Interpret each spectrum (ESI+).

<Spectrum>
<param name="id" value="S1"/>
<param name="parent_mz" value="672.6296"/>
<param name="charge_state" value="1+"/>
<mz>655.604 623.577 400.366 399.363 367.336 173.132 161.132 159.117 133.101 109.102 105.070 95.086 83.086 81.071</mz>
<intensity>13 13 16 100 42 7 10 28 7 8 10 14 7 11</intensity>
<assignment>"C44H79O3+ loss of NH3" "C43H75O2+ loss of CH7NO" "" "C28H47O+" "C27H43+" "C13H17+" "C12H17+" "C12H15+" "C10H13+" "C8H13+" "C8H9+" "C7H11+" "C6H11+" "C6H9+"</assignment>
</Spectrum>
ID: Ion formula C44H82NO3+; adduct and structure open. Likely class: Steroids and steroid derivatives. Confidence 1.00. RT 17.1 min.

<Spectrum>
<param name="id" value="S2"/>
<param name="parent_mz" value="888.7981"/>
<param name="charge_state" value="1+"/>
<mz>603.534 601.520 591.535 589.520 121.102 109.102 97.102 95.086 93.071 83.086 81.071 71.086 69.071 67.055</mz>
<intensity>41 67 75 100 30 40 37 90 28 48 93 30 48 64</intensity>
<assignment>"C39H71O4+" "C39H69O4+" "C38H71O4+" "C38H69O4+" "C9H13+" "C8H13+" "C7H13+" "C7H11+" "C7H9+" "C6H11+" "C6H9+" "C5H11+" "C5H9+" "C5H7+"</assignment>
</Spectrum>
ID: Ion formula C56H106NO6+; adduct and structure open. Likely class: Glycerolipids. Confidence 1.00. RT 16.8 min.

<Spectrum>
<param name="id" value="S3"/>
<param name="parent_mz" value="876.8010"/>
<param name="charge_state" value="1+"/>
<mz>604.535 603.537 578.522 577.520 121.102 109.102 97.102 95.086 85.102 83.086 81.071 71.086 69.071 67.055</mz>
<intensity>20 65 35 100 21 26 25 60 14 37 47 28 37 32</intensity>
<assignment>"C38H70NO4+" "C39H71O4+" "" "C37H69O4+" "C9H13+" "C8H13+" "C7H13+" "C7H11+" "C6H13+" "C6H11+" "C6H9+" "C5H11+" "C5H9+" "C5H7+"</assignment>
</Spectrum>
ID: Ion formula C55H106NO6+; adduct and structure open. Likely class: Glycerolipids. Confidence 1.00. RT 17.3 min.

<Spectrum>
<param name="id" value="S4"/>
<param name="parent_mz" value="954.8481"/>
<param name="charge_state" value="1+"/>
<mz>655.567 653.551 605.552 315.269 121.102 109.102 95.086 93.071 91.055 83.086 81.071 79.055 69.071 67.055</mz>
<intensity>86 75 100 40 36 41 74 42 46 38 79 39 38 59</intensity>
<assignment>"C43H75O4+" "C43H73O4+" "C39H73O4+" "C22H35O+" "C9H13+" "C8H13+" "C7H11+" "C7H9+" "C7H7+" "C6H11+" "C6H9+" "C6H7+" "C5H9+" "C5H7+"</assignment>
</Spectrum>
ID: Ion formula C61H112NO6+; adduct and structure open. Likely class: Glycerolipids. Confidence 0.99. RT 16.9 min.

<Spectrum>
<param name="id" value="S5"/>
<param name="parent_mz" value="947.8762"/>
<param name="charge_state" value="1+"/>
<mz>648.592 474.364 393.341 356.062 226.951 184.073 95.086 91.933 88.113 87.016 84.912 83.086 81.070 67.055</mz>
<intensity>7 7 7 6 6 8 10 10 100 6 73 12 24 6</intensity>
<assignment>"C41H78NO4+" "" "" "" "" "" "C7H11+" "" "C5H14N+" "" "" "C6H11+" "C6H9+" "C5H7+"</assignment>
</Spectrum>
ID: Ion formula C59H115N2O6+; adduct and structure open. Another ion of the same compound would help confirm this. Confidence 0.92. RT 17.4 min.

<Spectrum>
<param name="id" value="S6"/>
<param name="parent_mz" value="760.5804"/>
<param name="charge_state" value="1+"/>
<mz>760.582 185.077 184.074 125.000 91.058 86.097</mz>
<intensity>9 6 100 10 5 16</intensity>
<assignment>"C42H83NO8P+ precursor" "" "" "C2H6O4P+" "" "C5H12N+"</assignment>
</Spectrum>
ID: Ion C42H83NO8P+, likely [M+H]+ of C42H82NO8P; structure open. Likely class: Glycerophospholipids. Confidence 0.91. RT 16.9 min.

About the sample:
Species: Homo sapiens
Acquired on: Q-Exactive
Preparation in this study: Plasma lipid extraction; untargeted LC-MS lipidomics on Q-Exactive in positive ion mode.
Clinical group: normal control
Method: positive mode LC-MS, Q-Exactive
Material: plasma
Dataset: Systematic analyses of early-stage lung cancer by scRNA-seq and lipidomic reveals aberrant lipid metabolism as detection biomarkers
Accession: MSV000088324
